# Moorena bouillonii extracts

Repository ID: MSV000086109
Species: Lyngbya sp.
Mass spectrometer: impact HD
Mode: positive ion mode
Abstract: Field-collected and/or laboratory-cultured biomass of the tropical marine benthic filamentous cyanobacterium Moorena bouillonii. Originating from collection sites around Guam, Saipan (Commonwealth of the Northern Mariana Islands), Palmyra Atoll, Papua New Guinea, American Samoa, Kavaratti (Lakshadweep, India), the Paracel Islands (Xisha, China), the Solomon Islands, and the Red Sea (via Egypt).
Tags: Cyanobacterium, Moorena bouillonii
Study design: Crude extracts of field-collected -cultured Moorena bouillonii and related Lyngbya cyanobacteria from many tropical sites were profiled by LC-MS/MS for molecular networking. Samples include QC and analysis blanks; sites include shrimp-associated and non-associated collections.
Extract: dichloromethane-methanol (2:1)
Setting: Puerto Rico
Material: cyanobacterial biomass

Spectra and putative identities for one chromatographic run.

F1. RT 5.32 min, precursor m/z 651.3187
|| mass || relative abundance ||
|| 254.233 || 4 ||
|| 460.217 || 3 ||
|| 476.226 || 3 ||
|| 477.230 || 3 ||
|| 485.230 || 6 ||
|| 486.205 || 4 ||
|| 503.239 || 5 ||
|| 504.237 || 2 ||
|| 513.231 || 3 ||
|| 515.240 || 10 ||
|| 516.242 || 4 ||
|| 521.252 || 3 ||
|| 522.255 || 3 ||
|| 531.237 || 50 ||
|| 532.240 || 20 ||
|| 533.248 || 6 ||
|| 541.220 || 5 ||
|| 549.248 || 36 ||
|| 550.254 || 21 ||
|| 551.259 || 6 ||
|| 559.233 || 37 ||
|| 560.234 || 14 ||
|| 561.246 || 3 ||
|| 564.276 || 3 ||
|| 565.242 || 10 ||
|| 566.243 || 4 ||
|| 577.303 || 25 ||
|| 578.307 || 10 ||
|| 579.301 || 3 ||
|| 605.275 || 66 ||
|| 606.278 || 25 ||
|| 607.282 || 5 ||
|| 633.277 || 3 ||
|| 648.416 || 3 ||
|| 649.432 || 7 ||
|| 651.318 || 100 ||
C38H43N4O6+; most likely C38H42N4O6 as [M+H]+. No structure assigned. Class: Tetrapyrroles and derivatives. (p = 0.95).
Peaks:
486.205 = C33H28NO3+
515.240 = C30H33N3O5+•
522.255 = C36H32N3O+
531.237 = C30H33N3O6+•
549.248 = C33H33N4O4+
559.233 = C36H33NO5+•
605.275 = C36H37N4O5+
651.318 = precursor

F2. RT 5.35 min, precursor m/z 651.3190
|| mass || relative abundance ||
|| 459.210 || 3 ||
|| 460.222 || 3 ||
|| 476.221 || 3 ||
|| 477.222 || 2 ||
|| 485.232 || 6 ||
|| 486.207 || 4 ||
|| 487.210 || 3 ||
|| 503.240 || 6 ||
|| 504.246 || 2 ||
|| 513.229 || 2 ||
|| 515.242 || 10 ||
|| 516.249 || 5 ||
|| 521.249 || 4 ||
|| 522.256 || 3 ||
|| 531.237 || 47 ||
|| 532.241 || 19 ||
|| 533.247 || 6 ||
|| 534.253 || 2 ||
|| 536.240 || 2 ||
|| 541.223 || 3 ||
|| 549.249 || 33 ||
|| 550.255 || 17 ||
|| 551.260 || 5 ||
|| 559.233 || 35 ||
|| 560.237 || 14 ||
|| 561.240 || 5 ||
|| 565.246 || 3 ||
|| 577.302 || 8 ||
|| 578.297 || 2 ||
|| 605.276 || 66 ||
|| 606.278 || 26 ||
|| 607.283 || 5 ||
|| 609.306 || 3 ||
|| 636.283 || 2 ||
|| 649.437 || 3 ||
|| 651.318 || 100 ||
C38H43N4O6+; most likely C38H42N4O6 as [M+H]+. No structure assigned. Class: Tetrapyrroles and derivatives. (p = 0.96).
Peaks:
459.210 = C36H27+
485.232 = C31H33O5+
486.207 = C33H28NO3+
516.249 = C30H34N3O5+
549.249 = C33H33N4O4+
605.276 = C36H37N4O5+
609.306 = C36H41N4O5+
651.318 = precursor

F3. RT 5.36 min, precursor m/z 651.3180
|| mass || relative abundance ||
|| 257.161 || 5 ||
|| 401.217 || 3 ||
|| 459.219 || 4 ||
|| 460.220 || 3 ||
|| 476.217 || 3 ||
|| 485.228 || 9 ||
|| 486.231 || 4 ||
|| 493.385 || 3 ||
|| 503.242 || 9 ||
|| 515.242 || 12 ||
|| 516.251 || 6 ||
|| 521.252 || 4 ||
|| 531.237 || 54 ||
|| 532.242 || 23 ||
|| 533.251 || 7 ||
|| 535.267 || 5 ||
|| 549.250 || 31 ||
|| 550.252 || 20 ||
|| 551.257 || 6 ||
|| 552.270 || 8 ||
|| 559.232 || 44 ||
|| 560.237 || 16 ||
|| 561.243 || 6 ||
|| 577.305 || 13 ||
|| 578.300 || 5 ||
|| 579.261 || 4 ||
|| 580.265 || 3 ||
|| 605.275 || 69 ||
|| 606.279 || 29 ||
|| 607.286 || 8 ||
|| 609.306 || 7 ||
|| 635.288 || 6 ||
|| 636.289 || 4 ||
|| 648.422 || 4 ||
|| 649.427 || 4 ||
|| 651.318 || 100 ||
C38H43N4O6+; most likely C38H42N4O6 as [M+H]+. No structure assigned. Class: Tetrapyrroles and derivatives. (p = 0.95).
Peaks:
257.161 = C11H21N4O3+
401.217 = C21H29N4O4+
459.219 = C30H27N4O+
476.217 = C27H30N3O5+
503.242 = C31H35O6+
515.242 = C32H35O6+
531.237 = C30H33N3O6+•
533.251 = C30H35N3O6+•
549.250 = C33H33N4O4+
577.305 = C37H41N2O4+
578.300 = C36H40N3O4+
579.261 = C34H35N4O5+
605.275 = C36H37N4O5+
609.306 = C36H41N4O5+
635.288 = C37H39N4O6+
651.318 = precursor

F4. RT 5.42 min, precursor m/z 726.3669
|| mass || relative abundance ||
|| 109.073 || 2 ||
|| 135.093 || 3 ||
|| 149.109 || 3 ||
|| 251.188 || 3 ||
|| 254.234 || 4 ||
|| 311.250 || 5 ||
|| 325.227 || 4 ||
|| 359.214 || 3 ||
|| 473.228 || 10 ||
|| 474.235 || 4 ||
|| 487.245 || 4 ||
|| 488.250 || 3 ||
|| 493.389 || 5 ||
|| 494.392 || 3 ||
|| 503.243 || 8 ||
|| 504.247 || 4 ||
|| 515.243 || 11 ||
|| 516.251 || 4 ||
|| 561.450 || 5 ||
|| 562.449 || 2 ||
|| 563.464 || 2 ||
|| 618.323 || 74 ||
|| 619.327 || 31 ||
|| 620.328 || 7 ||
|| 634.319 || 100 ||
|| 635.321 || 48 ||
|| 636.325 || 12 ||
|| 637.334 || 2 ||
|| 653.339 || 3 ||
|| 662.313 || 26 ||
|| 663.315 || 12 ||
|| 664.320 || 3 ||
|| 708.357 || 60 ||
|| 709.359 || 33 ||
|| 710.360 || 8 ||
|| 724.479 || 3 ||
C42H50F2N5O2S+ fits the precursor and fragments; [M+H]+ of C42H49F2N5O2S. Structure not assigned.
Peaks:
503.243 = C32H31N4O2+
662.313 = C40H42F2N5S+
708.357 = C42H48F2N5OS+
709.359 = C42H49F2N5OS+•

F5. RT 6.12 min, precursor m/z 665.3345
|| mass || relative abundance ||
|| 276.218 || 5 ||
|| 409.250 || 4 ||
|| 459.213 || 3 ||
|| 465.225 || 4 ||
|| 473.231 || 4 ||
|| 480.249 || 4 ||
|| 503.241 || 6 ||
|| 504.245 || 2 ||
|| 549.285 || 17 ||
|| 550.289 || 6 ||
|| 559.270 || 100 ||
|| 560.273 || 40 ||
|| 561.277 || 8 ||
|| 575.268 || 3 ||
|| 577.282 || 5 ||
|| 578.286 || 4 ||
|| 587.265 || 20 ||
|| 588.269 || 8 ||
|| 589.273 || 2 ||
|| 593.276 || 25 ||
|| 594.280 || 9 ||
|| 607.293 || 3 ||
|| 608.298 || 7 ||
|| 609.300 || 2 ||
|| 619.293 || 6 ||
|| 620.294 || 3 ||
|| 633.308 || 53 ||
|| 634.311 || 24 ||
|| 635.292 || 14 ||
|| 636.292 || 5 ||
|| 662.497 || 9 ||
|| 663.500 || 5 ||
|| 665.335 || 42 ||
C39H45N4O6+; most likely C39H44N4O6 as [M+H]+. No structure assigned. Class: Tetrapyrroles and derivatives. (p = 0.96).
Peaks:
276.218 = C14H30NO4+
409.250 = C25H33N2O3+
480.249 = C27H34N3O5+
549.285 = C34H37N4O3+
559.270 = C35H35N4O3+
577.282 = C35H37N4O4+
587.265 = C36H35N4O4+
593.276 = C35H37N4O5+
619.293 = C37H39N4O5+
633.308 = C38H41N4O5+
665.335 = precursor

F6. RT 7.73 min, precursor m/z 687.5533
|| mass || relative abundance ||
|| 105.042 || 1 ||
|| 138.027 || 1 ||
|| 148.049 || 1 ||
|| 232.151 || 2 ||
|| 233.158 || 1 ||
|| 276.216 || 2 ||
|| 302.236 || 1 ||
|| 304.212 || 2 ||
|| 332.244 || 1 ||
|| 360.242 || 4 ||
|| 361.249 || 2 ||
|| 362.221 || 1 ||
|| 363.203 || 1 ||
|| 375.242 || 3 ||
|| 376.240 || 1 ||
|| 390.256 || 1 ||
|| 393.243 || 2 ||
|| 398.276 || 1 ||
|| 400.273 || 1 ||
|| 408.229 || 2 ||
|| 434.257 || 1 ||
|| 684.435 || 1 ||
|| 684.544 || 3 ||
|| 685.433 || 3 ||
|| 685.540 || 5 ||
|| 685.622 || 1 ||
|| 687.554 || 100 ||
Unassigned.

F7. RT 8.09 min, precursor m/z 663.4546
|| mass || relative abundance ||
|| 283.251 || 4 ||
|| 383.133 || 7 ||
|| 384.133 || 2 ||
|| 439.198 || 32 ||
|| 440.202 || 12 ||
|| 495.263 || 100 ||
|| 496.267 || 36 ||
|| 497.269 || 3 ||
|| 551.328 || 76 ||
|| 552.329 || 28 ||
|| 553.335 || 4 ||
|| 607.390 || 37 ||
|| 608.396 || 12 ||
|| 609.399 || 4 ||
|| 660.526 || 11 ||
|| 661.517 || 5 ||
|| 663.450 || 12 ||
Neutral formula C42H63O4P ([M+H]+); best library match Tris(2,4-di-tert-butylphenyl)phosphate, SMILES CC(C)(C)c1ccc(OP(=O)(Oc2ccc(C(C)(C)C)cc2C(C)(C)C)Oc2ccc(C(C)(C)C)cc2C(C)(C)C)c(C(C)(C)C)c1. Compound class: Organic acids and derivatives > Organic phosphoric acids and derivatives.
Peaks:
551.328 = C34H48O4P+
607.390 = C38H56O4P+
663.450 = precursor
